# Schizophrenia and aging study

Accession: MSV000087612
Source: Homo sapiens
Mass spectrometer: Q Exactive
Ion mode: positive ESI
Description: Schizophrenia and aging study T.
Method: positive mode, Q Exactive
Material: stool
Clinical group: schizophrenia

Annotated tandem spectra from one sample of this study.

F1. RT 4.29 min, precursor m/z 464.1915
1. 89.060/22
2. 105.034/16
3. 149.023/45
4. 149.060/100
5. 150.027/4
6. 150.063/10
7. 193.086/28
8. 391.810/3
Assigned ions: 149.060 C9H9O2+, 149.023 C8H5O3+. C23H30NO9+; most likely C23H26O9 as [M+NH4]+. No structure assigned. Class: Benzene and substituted derivatives.
Structure candidates for C23H26O9 [M+NH4]+, most likely first: O=C(OCCOCCOC(=O)c1ccccc1C(=O)OCCOCCO)c1ccccc1 (in silico): 23%; something else: 77%

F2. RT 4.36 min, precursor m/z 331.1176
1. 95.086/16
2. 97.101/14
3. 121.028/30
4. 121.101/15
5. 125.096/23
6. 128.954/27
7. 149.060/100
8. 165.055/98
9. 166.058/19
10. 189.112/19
C18H19O6+; most likely C18H18O6 as [M+H]+. No structure assigned. Class: Benzene and substituted derivatives.
Structure candidates for C18H18O6 [M+H]+, most likely first: O=C(OCCOCCOC(=O)c1ccc(O)cc1)c1ccccc1 (in silico): 15%; O=C(OCCOCCOC(=O)c1ccccc1O)c1ccccc1 (in silico): 3%; something else: 82%

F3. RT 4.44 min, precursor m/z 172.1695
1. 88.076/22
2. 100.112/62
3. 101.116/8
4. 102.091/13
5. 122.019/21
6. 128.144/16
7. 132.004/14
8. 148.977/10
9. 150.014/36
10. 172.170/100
Fragment formulas: 128.144 C8H18N+, 102.091 C5H12NO+, 100.112 C6H14N+, 88.076 C4H10NO+. C10H22NO+; most likely C10H21NO as [M+H]+. No structure assigned.
Structure candidates for C10H21NO [M+H]+, most likely first: N,N-Dimethyloctanamide, CCCCCCCC(=O)N(C)C: 8%; N-pentylpentanamide, CCCCCNC(=O)CCCC: 5%; Decanamide, CCCCCCCCCC(N)=O: 5%; something else: 82%

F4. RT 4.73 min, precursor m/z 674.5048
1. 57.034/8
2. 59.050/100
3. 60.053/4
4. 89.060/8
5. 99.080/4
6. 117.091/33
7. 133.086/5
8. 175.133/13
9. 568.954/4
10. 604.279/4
C33H68O12, seen as [M+NH4]+; assigned to PPG (11), CC(O)COC(C)COC(C)COC(C)COC(C)COC(C)COC(C)COC(C)COC(C)COC(C)COC(C)CO. Class: Organooxygen compounds.
Structure candidates for C33H68O12 [M+NH4]+, most likely first: PPG (11), CC(O)COC(C)COC(C)COC(C)COC(C)COC(C)COC(C)COC(C)COC(C)COC(C)COC(C)CO: 92%; something else: 8%

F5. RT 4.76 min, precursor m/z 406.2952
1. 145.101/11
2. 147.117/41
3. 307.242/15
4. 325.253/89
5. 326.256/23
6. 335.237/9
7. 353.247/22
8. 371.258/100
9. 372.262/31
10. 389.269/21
Main product ions: 371.258 C24H35O3+, 353.247 C24H33O2+, 325.253 C23H33O+, 147.117 C11H15+. Composition C24H40NO4+; not identified further. Class: Steroids and steroid derivatives.

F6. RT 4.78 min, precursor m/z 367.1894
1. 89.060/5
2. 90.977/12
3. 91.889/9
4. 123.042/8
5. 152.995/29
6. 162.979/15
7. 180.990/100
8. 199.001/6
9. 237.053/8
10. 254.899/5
C16H32O7P+; most likely C16H31O7P as [M+H]+. No structure assigned.
Structure candidates for C16H31O7P [M+H]+, most likely first: CCCCOC(=O)CC(C(=O)O)P(=O)(OCCCC)OCCCC (in silico): 7%; CCCCOC(=O)CC(C(=O)OCCCC)P(=O)(OCC)OCC (in silico): 5%; something else: 88%

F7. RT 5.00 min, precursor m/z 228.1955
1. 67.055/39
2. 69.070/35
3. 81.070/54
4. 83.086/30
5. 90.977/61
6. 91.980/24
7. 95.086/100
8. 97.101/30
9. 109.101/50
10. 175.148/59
Composition C13H26NO2+; not identified further.

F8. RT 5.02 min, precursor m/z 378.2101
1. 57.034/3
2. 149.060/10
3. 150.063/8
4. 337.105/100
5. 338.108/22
Not annotated.

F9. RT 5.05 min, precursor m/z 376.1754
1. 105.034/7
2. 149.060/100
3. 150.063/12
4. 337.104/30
Main product ions: 149.060 C9H9O2+, 105.034 C7H5O+. C20H22O6, seen as [M+NH4]+; assigned to Triethylene glycol dibenzoate, O=C(OCCOCCOCCOC(=O)c1ccccc1)c1ccccc1. Class: Benzene and substituted derivatives.
Structure candidates for C20H22O6 [M+NH4]+, most likely first: Triethylene glycol dibenzoate, O=C(OCCOCCOCCOC(=O)c1ccccc1)c1ccccc1: 90%; something else: 10%

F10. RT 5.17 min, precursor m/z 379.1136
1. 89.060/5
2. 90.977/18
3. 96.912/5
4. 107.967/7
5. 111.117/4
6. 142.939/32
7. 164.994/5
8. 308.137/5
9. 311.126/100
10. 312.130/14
No annotation.

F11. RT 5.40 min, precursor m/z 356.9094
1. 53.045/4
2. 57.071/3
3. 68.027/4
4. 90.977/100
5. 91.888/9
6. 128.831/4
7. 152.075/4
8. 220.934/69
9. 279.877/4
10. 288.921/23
Unknown.

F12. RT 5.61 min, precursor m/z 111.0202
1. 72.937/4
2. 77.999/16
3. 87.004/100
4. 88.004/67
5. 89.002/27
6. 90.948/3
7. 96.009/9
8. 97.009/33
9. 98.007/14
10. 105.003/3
No annotation.

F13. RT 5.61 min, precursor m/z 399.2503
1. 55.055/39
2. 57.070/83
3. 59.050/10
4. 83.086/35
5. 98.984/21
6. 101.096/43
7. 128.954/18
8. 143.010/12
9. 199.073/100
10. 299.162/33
Fragments: 299.162 C12H28O6P+, 199.073 C6H16O5P+, 101.096 C6H13O+, 83.086 C6H11+, 57.070 C4H9+, 55.055 C4H7+. Composition C18H40O7P+; not identified further. Class: Organic phosphoric acids and derivatives.

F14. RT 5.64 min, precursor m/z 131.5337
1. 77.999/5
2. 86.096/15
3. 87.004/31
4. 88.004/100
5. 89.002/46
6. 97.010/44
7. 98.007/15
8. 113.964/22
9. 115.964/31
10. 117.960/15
Not annotated.

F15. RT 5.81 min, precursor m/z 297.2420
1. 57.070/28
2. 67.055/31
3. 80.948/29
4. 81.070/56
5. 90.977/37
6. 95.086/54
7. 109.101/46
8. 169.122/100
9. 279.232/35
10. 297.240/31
Assigned ions: 169.122 C10H17O2+, 95.086 C7H11+, 81.070 C6H9+. Composition C18H33O3+; not identified further.

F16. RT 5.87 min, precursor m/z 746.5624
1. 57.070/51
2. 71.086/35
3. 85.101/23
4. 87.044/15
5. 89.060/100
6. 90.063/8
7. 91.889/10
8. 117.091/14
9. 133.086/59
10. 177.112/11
Fragments: 133.086 C6H13O3+, 89.060 C4H9O2+. C37H80NO13+; most likely C37H76O13 as [M+NH4]+. No structure assigned. Class: Organooxygen compounds.
Structure candidates for C37H76O13 [M+NH4]+, most likely first: CCCCCCCCCCCCCOCCOCCOCCOCCOCCOCCOCCOCCOCCOCCOCCOCCO: 30%; CC(C)CCCCCCCCCCOCCOCCOCCOCCOCCOCCOCCOCCOCCOCCOCCOCCO: 6%; something else: 64%

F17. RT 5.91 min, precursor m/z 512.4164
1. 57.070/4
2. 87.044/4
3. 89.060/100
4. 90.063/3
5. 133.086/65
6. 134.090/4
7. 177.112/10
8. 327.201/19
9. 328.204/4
Main product ions: 327.201 C14H31O8+, 133.086 C6H13O3+, 89.060 C4H9O2+. C26H58NO8+; most likely C26H54O8 as [M+NH4]+. No structure assigned. Class: Organooxygen compounds.
Structure candidates for C26H54O8 [M+NH4]+, most likely first: Dodecylheptaglycol, CCCCCCCCCCCCOCCOCCOCCOCCOCCOCCOCCO: 30%; CCCCCCCCCCC(C)OCCOCCOCCOCCOCCOCCOCCO (in silico): 5%; something else: 65%

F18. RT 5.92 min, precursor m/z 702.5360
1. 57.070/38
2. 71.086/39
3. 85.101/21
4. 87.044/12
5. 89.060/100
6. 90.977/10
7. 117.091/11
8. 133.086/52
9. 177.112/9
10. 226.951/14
Fragment formulas: 133.086 C6H13O3+, 89.060 C4H9O2+, 71.086 C5H11+. C35H76NO12+; most likely C35H72O12 as [M+NH4]+. No structure assigned. Class: Organooxygen compounds.
Structure candidates for C35H72O12 [M+NH4]+, most likely first: CCCCCCCCCCCCCOCCOCCOCCOCCOCCOCCOCCOCCOCCOCCOCCO: 30%; CC(C)CCCCCCCCCCOCCOCCOCCOCCOCCOCCOCCOCCOCCOCCOCCO: 8%; something else: 62%

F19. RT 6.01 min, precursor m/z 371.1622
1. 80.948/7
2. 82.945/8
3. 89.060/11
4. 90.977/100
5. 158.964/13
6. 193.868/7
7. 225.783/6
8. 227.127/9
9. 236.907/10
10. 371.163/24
No confident match or formula.

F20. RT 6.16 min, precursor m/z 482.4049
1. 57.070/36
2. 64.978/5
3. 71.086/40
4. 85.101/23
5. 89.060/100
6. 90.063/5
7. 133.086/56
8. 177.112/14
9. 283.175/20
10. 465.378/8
C25H56NO7+; most likely C25H52O7 as [M+NH4]+. No structure assigned. Class: Organooxygen compounds.
Structure candidates for C25H52O7 [M+NH4]+, most likely first: CCCCCCCCCCCCCOCCOCCOCCOCCOCCOCCO: 30%; CC(C)CCCCCCCCCCOCCOCCOCCOCCOCCOCCO: 11%; something else: 59%

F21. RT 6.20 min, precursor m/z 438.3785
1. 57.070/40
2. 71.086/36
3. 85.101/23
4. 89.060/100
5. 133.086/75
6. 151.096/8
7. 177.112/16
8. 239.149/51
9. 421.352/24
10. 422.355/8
C23H52NO6+; most likely C23H48O6 as [M+NH4]+. No structure assigned. Class: Organooxygen compounds.
Structure candidates for C23H48O6 [M+NH4]+, most likely first: 2-[2-[2-[2-(2-tridecoxyethoxy)ethoxy]ethoxy]ethoxy]ethanol, CCCCCCCCCCCCCOCCOCCOCCOCCOCCO: 30%; something else: 70%

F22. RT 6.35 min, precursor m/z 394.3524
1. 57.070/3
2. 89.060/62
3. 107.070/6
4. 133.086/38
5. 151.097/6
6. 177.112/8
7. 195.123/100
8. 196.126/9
C21H48NO5+; most likely C21H44O5 as [M+NH4]+. No structure assigned.
Structure candidates for C21H44O5 [M+NH4]+, most likely first: 2-[2-[2-(2-tridecoxyethoxy)ethoxy]ethoxy]ethanol, CCCCCCCCCCCCCOCCOCCOCCOCCO: 13%; 2-[2-[2-(2-tridecan-7-yloxyethoxy)ethoxy]ethoxy]ethanol, CCCCCCC(CCCCCC)OCCOCCOCCOCCO: 6%; CCCCCCCCCCCC(C)OCCOCCOCCOCCO (in silico): 4%; something else: 77%

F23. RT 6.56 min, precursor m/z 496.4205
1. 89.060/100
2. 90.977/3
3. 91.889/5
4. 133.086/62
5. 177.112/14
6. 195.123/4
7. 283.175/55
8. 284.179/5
Fragment formulas: 283.175 C12H27O7+, 195.123 C8H19O5+. C26H58NO7+; most likely C26H54O7 as [M+NH4]+. No structure assigned. Class: Organooxygen compounds.
Structure candidates for C26H54O7 [M+NH4]+, most likely first: 3,6,9,12,15,18-Hexaoxadotriacontan-1-ol, CCCCCCCCCCCCCCOCCOCCOCCOCCOCCOCCO: 30%; CCCCCCCCCCCCC(C)OCCOCCOCCOCCOCCOCCO (in silico): 7%; something else: 63%

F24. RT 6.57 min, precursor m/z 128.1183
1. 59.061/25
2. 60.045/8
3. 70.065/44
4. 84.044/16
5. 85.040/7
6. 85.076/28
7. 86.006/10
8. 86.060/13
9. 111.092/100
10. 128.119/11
C6H14N3+; most likely C6H13N3 as [M+H]+. No structure assigned.

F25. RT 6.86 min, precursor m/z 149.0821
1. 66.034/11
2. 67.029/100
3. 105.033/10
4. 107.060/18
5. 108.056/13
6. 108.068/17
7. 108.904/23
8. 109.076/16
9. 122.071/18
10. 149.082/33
C7H9N4+; most likely C7H8N4 as [M+H]+. No structure assigned.
Structure candidates for C7H8N4 [M+H]+, most likely first: (2,6-dimethylpyrimidin-4-yl)cyanamide, Cc1cc(NC#N)nc(C)n1: 31%; (4,6-Dimethylpyrimidin-2-yl)cyanamide, Cc1cc(C)nc(NC#N)n1: 28%; 5,7-dimethyl-[1,2,4]triazolo[1,5-a]pyrimidine, Cc1cc(C)n2ncnc2n1: 6%; something else: 35%

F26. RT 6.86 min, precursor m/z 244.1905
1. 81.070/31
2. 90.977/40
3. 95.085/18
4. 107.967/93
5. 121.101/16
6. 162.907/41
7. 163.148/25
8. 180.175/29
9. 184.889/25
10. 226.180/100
C13H26NO3+; most likely C13H25NO3 as [M+H]+. No structure assigned. Class: Fatty Acyls.
Structure candidates for C13H25NO3 [M+H]+, most likely first: 13-amino-13-oxotridecanoic acid, NC(=O)CCCCCCCCCCCC(=O)O (in silico): 13%; N-Undecanoylglycine, CCCCCCCCCCC(=O)NCC(=O)O: 5%; something else: 82%

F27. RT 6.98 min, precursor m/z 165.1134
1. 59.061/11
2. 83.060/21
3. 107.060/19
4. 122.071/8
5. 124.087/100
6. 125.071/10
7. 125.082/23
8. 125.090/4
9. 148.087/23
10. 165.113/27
Peaks explained: 148.087 C8H10N3+, 124.087 C6H10N3+. Composition C8H13N4+; not identified further.

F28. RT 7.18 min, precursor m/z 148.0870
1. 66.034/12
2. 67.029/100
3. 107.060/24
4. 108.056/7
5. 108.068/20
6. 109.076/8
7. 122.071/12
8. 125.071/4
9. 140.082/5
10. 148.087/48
Composition C8H10N3+; not identified further.

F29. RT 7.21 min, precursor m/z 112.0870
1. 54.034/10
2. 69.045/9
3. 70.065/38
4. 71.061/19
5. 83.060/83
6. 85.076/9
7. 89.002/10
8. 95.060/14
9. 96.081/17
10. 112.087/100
Composition C5H10N3+; not identified further.

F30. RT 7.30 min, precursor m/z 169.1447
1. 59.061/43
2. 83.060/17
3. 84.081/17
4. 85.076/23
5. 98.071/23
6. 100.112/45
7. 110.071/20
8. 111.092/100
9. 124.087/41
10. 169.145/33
Assigned ions: 124.087 C6H10N3+, 111.092 C6H11N2+, 100.112 C6H14N+, 98.071 C4H8N3+, 85.076 C4H9N2+, 59.061 C2H7N2+. Composition C8H17N4+; not identified further.

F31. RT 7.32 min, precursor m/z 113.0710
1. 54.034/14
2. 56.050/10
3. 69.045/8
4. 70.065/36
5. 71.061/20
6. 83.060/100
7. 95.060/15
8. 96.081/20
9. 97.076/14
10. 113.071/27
Main product ions: 83.060 C4H7N2+, 70.065 C4H8N+. C5H9N2O+; most likely C5H8N2O as [M+H]+. No structure assigned.

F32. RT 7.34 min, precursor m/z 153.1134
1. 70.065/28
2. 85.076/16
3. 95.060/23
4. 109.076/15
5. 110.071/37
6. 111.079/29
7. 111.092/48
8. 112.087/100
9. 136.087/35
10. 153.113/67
Composition C7H13N4+; not identified further.

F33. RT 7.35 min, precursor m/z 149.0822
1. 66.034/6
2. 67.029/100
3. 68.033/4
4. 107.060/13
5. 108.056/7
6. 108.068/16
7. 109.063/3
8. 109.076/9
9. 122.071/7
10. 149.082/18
Composition C7H9N4+; not identified further.

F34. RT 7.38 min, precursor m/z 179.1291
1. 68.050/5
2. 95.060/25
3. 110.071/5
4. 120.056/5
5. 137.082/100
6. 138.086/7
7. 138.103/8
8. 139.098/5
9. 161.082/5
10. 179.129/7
Assigned ions: 138.103 C7H12N3+, 137.082 C6H9N4+, 95.060 C5H7N2+, 68.050 C4H6N+. Composition C9H15N4+; not identified further.

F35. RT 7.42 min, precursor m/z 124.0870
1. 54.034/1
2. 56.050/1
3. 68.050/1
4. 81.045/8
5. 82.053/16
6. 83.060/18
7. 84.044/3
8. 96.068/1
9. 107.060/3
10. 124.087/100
Composition C6H10N3+; not identified further.

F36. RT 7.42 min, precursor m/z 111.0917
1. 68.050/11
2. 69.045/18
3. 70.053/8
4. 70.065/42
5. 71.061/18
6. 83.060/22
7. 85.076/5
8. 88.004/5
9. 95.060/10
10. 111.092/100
Composition C6H11N2+; not identified further.

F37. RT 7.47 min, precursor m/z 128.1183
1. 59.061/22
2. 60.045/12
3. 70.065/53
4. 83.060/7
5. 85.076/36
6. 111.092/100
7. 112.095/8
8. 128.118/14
Composition C6H14N3+; not identified further.
Structure candidates for C6H13N3 [M+H]+, most likely first: 2-(2-methyl-4,5-dihydroimidazol-1-yl)ethanamine, CC1=NCCN1CCN: 10%; something else: 90%

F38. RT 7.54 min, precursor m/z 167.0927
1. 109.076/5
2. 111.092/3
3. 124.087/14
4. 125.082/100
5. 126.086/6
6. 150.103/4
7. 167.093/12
Composition C7H11N4O+; not identified further. Class: Organonitrogen compounds.
